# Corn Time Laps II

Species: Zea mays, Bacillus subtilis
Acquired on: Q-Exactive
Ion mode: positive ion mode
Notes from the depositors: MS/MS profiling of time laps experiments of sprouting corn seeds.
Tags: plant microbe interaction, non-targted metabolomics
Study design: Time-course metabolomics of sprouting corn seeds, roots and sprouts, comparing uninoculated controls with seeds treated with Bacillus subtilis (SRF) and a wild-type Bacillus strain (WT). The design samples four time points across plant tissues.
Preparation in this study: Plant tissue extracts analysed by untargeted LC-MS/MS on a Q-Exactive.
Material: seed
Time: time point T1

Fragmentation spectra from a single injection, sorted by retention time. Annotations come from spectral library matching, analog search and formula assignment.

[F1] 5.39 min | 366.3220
83.0857 6 C6H11+
85.1013 17 C6H13+
89.0597 100
91.9269 7
133.0857 45
151.0966 8 C6H15O4+
177.1124 19
195.1229 65 C8H19O5+
236.1286 5
254.1374 5
303.2307 14
340.2902 4
349.2953 21 C19H41O5+ (NH3 lost)
Annotation: Likely formula C19H40O5 ([M+NH4]+, ion C19H44NO5+). Class: Organooxygen compounds. Confidence 0.98.
Possible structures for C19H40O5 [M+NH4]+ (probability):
  2-[2-[2-(2-undecoxyethoxy)ethoxy]ethoxy]ethanol, CCCCCCCCCCCOCCOCCOCCOCCO 49%
  something else 51%

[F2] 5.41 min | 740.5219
79.0544 7 C6H7+
81.0700 29 C6H9+
83.0855 6 C6H11+
93.0698 12 C7H9+
95.0855 27 C7H11+
97.1011 5 C7H13+
107.0855 8 C8H11+
109.1012 13 C8H13+
119.0854 5 C9H11+
121.1010 8 C9H13+
123.1169 7 C9H15+
133.1010 5 C10H13+
135.1167 5 C10H15+
161.1322 4 C12H17+
263.2363 5 C18H31O+
306.2783 100 C20H36NO+
337.2731 17 C21H37O3+
599.5034 99 C39H67O4+
Annotation: Level 3: PE 36:4 | C41H74NO8P | [M+H]+.

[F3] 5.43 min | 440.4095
84.0808 3 C5H10N+
85.0648 5 C5H9O+
102.0913 15 C5H12NO+
123.1168 4 C9H15+
283.2625 49 C18H35O2+
300.2889 10 C18H38NO2+
340.3211 70 C21H42NO2+
440.4097 100 C27H54NO3+ (precursor)
Annotation: Likely formula C27H53NO3 ([M+H]+, ion C27H54NO3+). Confidence 0.98.
Possible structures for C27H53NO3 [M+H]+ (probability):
  CCCCCCCCCCCCCCCC(=O)OCCN1C(C)(C)CC(O)CC1(C)C (in silico) 20%
  something else 80%

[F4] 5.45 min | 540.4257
81.0700 11 C6H9+
84.0809 4 C5H10N+
102.0913 23 C5H12NO+
123.1168 28 C9H15+
283.2626 48 C18H35O2+
340.3211 100 C21H42NO2+
540.4256 53 C31H58NO6+ (precursor)
Annotation: Likely formula C31H57NO6 ([M+H]+, ion C31H58NO6+). Class: Fatty Acyls. Confidence 0.96.
Possible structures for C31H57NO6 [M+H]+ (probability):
  CCCCCCCCCCCCCCCC(=O)OCCN1C(C)(C)CC(OC(=O)CCC(=O)O)CC1(C)C (in silico) 23%
  something else 77%

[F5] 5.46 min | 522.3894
86.0965 100 C5H12N+
132.1018 53 C6H14NO2+
143.1178 33 C7H15N2O+
144.0655 24 C6H10NO3+
147.0766 4 C5H11N2O3+
157.1337 5 C8H17N2O+
161.0918 21 C6H13N2O3+
171.1127 4 C8H15N2O2+
184.0732 9
189.1232 47 C8H17N2O3+
203.1397 16 C9H19N2O3+
292.2631 5 C19H34NO+
306.2783 13 C20H36NO+
320.2578 16 C20H34NO2+
334.2726 12
348.3271 5 C23H42NO+
Annotation: Likely formula C29H51N3O5 ([M+H]+, ion C29H52N3O5+). Confidence 0.99.

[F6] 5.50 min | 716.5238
81.0700 22 C6H9+
83.0856 8 C6H11+
85.1013 6 C6H13+
93.0700 4 C7H9+
95.0855 22 C7H11+
97.1012 4 C7H13+
109.1011 12 C8H13+
123.1168 7 C9H15+
306.2782 6 C20H36NO+
575.5033 100 C37H67O4+
Annotation: Level 3: PE 34:2 | C39H74NO8P | [M+H]+.

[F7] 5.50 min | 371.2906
95.0855 12 C7H11+
109.1011 11 C8H13+
119.0854 4 C9H11+
121.1010 5 C9H13+
136.1120 48 C9H14N+
137.0964 13 C9H13O+
155.1064 36 C9H15O2+
164.1068 61 C10H14NO+
182.1176 89 C10H16NO2+
200.1281 100 C10H18NO3+
242.1387 12 C12H20NO4+
312.2521 14 C18H34NO3+ (C2H5NO lost)
Annotation: Composition C20H39N2O4+; not identified further. Confidence 1.00.

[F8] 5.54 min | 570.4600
85.1013 7 C6H13+
89.0597 100 C4H9O2+
133.0858 68 C6H13O3+
177.1121 20 C8H17O4+
283.1745 4 C12H27O7+
371.2280 21 C16H35O9+
Annotation: Likely formula C29H60O9 ([M+NH4]+, ion C29H64NO9+). Confidence 0.96.
Possible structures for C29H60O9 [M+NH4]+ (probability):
  CCCCCCCCCCCC(C)OCCOCCOCCOCCOCCOCCOCCOCCO 26%
  CCCCCCCCCCCCCOCCOCCOCCOCCOCCOCCOCCOCCO 14%
  CCCCCCCCCCC(CC)OCCOCCOCCOCCOCCOCCOCCOCCO (in silico) 4%
  CCCCCCC(CCCCCC)OCCOCCOCCOCCOCCOCCOCCOCCO (in silico) 3%
  something else 53%

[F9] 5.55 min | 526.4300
85.1013 6 C6H13+
89.0597 100
133.0858 72
177.1121 21
327.2007 32 C14H31O8+
Annotation: Likely formula C27H56O8 ([M+NH4]+, ion C27H60NO8+). Confidence 0.99.
Possible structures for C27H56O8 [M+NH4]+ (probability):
  CCCCCCCCCCCCCOCCOCCOCCOCCOCCOCCOCCO 19%
  CCCCCCCCCCCC(C)OCCOCCOCCOCCOCCOCCOCCO (in silico) 10%
  something else 71%

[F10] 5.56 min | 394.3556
85.1012 18 C6H13+
89.0597 100
107.0701 8 C4H11O3+
133.0858 53
151.0966 10 C6H15O4+
177.1122 13
195.1226 97 C8H19O5+
349.2945 5 C19H41O5+ (C2H7N lost)
377.3268 17 C21H45O5+ (NH3 lost)
Annotation: Likely formula C21H44O5 ([M+NH4]+, ion C21H48NO5+). Confidence 0.97.
Possible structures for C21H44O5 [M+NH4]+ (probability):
  2-[2-[2-(2-tridecoxyethoxy)ethoxy]ethoxy]ethanol, CCCCCCCCCCCCCOCCOCCOCCOCCO 13%
  2-[2-[2-(2-tridecan-7-yloxyethoxy)ethoxy]ethoxy]ethanol, CCCCCCC(CCCCCC)OCCOCCOCCOCCO 6%
  CCCCCCCCCCCC(C)OCCOCCOCCOCCO (in silico) 4%
  something else 77%

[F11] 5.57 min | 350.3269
85.1012 18 C6H13+
89.0597 91
107.0701 6 C4H11O3+
133.0859 18
151.0965 100 C6H15O4+
179.0915 4
294.1482 6
333.2988 5 C19H41O4+ (NH3 lost)
Annotation: Likely formula C19H40O4 ([M+NH4]+, ion C19H44NO4+). Confidence 0.93.
Possible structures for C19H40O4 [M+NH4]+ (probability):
  2-[2-(2-tridecoxyethoxy)ethoxy]ethanol, CCCCCCCCCCCCCOCCOCCOCCO 50%
  2-[2-(2-tridecan-2-yloxyethoxy)ethoxy]ethanol, CCCCCCCCCCCC(C)OCCOCCOCCO 9%
  something else 41%

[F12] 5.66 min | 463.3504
112.0368 13 C3H7NNaO2+
187.0371 1
350.2661 2 C19H37NNaO3+
373.3185 1
392.3138 11
463.3513 100 C25H48N2NaO4+ (precursor)
Annotation: Likely formula C25H48N2O4 ([M+Na]+, ion C25H48N2NaO4+). Class: Carboxylic acids and derivatives. Confidence 0.98.
Possible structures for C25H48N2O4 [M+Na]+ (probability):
  CCCCCCCCCCCCCCCC(=O)NC(C(=O)NC(C)C(=O)O)C(C)CC (in silico) 7%
  CCCCCCCCCCCCCCCC(=O)NC(CC(C)C)C(=O)NC(C)C(=O)O (in silico) 6%
  something else 87%

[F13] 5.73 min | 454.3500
125.1327 7 C9H17+
133.0862 6
135.1169 22 C10H15+
163.1479 4 C12H19+
177.1638 32 C13H21+
189.1640 13 C14H21+
259.2418 100 C19H31+
331.2636 6
Annotation: Likely formula C26H44O5 ([M+NH4]+, ion C26H48NO5+). Confidence 0.96.
Possible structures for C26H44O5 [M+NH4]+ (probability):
  CC(C)C1=CC2CCC3C(C)(C(=O)OCCOCCOCCO)CCCC3(C)C2CC1 (in silico) 12%
  something else 88%

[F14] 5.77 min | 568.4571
81.0700 13 C6H9+
84.0809 7 C5H10N+
102.0913 29 C5H12NO+
123.1167 31 C9H15+
311.2936 54 C20H39O2+
368.3524 100 C23H46NO2+
394.3681 4 C25H48NO2+
568.4573 56 C33H62NO6+ (precursor)
Annotation: Likely formula C33H61NO6 ([M+H]+, ion C33H62NO6+). Confidence 0.97.
Possible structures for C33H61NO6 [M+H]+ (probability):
  CCCCCCCCCCCCCCCCCC(=O)OCCN1C(C)(C)CC(OC(=O)CCC(=O)O)CC1(C)C (in silico) 22%
  something else 78%

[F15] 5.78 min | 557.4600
79.0544 24 C6H7+
81.0699 76 C6H9+
93.0697 36 C7H9+
95.0854 100 C7H11+
107.0855 15 C8H11+
109.1008 41 C8H13+
121.1011 29 C9H13+
123.1169 27 C9H15+
131.0847 9 C10H11+
135.1166 25 C10H15+
149.1323 8 C11H17+
159.1163 7 C12H15+
161.1319 11 C12H17+
181.1227 7 C11H17O2+
188.9225 7
279.2294 42
447.3494 9 C28H47O4+
557.4635 14
Annotation: Composition C36H61O4+; not identified further. Confidence 1.00.

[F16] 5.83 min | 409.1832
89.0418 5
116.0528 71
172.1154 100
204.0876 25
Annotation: Unassigned.

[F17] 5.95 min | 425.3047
79.0543 8 C6H7+
81.0700 78 C6H9+
83.0857 8 C6H11+
93.0700 12 C7H9+
95.0855 50 C7H11+
107.0853 17 C8H11+
109.1013 33 C8H13+
121.1012 22 C9H13+
123.1169 13 C9H15+
135.1172 18 C10H15+
137.1326 12 C10H17+
141.0549 15 C7H9O3+
147.1165 8 C11H15+
149.1328 19 C11H17+
151.0753 8 C9H11O2+
167.0704 100 C9H11O3+
193.0859 8 C11H13O3+
207.1012 12 C12H15O3+
Annotation: Likely formula C28H40O3 ([M+H]+, ion C28H41O3+). Confidence 0.91.
Possible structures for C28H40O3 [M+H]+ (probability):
  COC1=CC(=O)C(C)=C(CC=C(C)CCC=C(C)CCC=C(C)CCC=C(C)C)C1=O 45%
  COC1=CC(=O)C(CC=C(C)CCC=C(C)CCC=C(C)CCC=C(C)C)=C(C)C1=O (in silico) 3%
  something else 52%

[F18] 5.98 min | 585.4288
81.0699 30
93.0699 64 C7H9+
95.0854 44 C7H11+
105.0698 39 C8H9+
107.0855 54 C8H11+
109.1013 29 C8H13+
119.0857 100 C9H11+
121.1011 72 C9H13+
133.1011 63 C10H13+
145.1013 72 C11H13+
157.1011 45 C12H13+
159.1173 52 C12H15+
167.1066 67
171.1170 29 C13H15+
173.1331 34 C13H17+
175.1479 42 C13H19+
197.1319 32 C15H17+
585.4250 65 C40H57O3+ (precursor)
Annotation: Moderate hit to Antheraxanthin, CC(C=CC=C(C)C=CC1=C(C)CC(O)CC1(C)C)=CC=CC=C(C)C=CC=C(C)C=CC12OC1(C)CC(O)CC2(C)C; C40H56O3 as [M+H]+. The formula is firmer than the structure.

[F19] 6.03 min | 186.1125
87.0442 20 C4H7O2+ (C5H9NO lost)
101.0598 100 C5H9O2+ (C4H7NO lost)
121.9663 11
186.1129 30 C9H16NO3+ (precursor)
Annotation: Composition C9H16NO3+; not identified further. Confidence 0.99.

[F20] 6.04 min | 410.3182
81.0700 32 C6H9+
91.9259 6
95.0858 15 C7H11+
109.1012 9 C8H13+
121.1014 13 C9H13+
135.1171 6 C10H15+
150.0676 15 C9H10O2+•
151.0755 100 C9H11O2+
152.0829 5
172.1154 5
177.0909 5 C11H13O2+
189.0910 33 C12H13O2+
191.1074 30 C12H15O2+
203.1075 16 C13H15O2+
205.1233 5 C13H17O2+
206.1298 9
218.1311 5
410.3189 23 C28H42O2+ (precursor)
Annotation: Level 4: C28H42O2+.

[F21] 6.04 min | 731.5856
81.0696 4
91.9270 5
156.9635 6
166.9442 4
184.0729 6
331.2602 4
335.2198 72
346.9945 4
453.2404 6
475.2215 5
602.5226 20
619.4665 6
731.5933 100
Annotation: Unknown.

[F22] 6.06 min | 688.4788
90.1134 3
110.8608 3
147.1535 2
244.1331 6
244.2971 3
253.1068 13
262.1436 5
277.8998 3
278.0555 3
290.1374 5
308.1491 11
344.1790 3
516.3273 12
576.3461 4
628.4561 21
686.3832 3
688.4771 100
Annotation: Unassigned.

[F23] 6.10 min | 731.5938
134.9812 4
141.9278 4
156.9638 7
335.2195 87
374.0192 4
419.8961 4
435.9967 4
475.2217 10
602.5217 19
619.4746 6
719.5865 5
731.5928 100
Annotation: Not annotated.

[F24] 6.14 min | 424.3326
81.0700 19 C6H9+
93.0697 4 C7H9+
95.0855 9 C7H11+
107.0855 5 C8H11+
109.1012 7 C8H13+
121.1010 6 C9H13+
137.0964 4 C9H13O+
164.0831 31 C10H12O2+•
165.0910 100 C10H13O2+
166.0959 6
203.1065 29 C13H15O2+
205.1223 20 C13H17O2+
220.1451 6
424.3322 56 C29H44O2+ (precursor)
Annotation: Formula only (level 4): ion C29H44O2+; adduct uncertain.

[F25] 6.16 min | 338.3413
81.0700 28 C6H9+
83.0856 50 C6H11+
85.1012 13 C6H13+
95.0855 34 C7H11+
97.0648 13 C6H9O+
97.1012 50 C7H13+
107.0855 14 C8H11+
109.1011 22 C8H13+
111.0805 15 C7H11O+
111.1167 25 C8H15+
114.0913 18 C6H12NO+
121.1011 22 C9H13+
135.1168 28 C10H15+
149.1325 21 C11H17+
163.1480 13 C12H19+
303.3037 39 C22H39+ (H2O + NH3 lost)
321.3148 47 C22H41O+ (NH3 lost)
338.3413 100 C22H44NO+ (precursor)
Annotation: Likely formula C22H43NO ([M+H]+, ion C22H44NO+). Confidence 0.97.

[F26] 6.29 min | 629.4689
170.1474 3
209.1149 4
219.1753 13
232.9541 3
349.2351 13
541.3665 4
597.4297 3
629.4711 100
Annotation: Unassigned.

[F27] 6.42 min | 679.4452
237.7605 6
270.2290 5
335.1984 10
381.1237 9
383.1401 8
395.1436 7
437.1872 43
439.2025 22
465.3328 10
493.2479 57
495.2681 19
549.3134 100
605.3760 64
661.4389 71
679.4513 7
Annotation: No confident match or formula.

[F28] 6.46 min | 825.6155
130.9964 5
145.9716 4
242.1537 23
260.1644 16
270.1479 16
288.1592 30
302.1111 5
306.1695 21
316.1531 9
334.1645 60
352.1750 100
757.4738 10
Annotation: Not annotated.

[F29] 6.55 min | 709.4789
81.0701 8 C6H9+
83.0858 6 C6H11+
91.9268 12
94.9685 5
95.0855 9 C7H11+
104.9195 6
109.1013 7 C8H13+
113.1274 6
134.9817 100 CH5NaO4P+
177.1024 6
227.8010 6
575.5022 26
597.4856 94
709.4770 30 C38H71NaO8P+ (precursor)
Annotation: Likely formula C38H71O8P ([M+Na]+, ion C38H71NaO8P+). Confidence 0.97.
Possible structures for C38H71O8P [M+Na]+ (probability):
  CCCCCC=CCC=CCCCCCCCC(=O)OC(COC(=O)CCCCCCCCCCCCCCC)COP(=O)(O)OC 30%
  CCCCCC=CCC=CCCCCCCCC(=O)OCC(COP(=O)(O)OC)OC(=O)CCCCCCCCCCCCCCC (in silico) 5%
  CCCCCCC=CCC=CCCCCCCCC(=O)OC(COC(=O)CCCCCCCCCCCCCC)COP(=O)(O)OC 4%
  CCCCCC=CCC=CCCCCCCCCCC(=O)OC(COC(=O)CCCCCCCCCCCCC)COP(=O)(O)OC 3%
  something else 58%
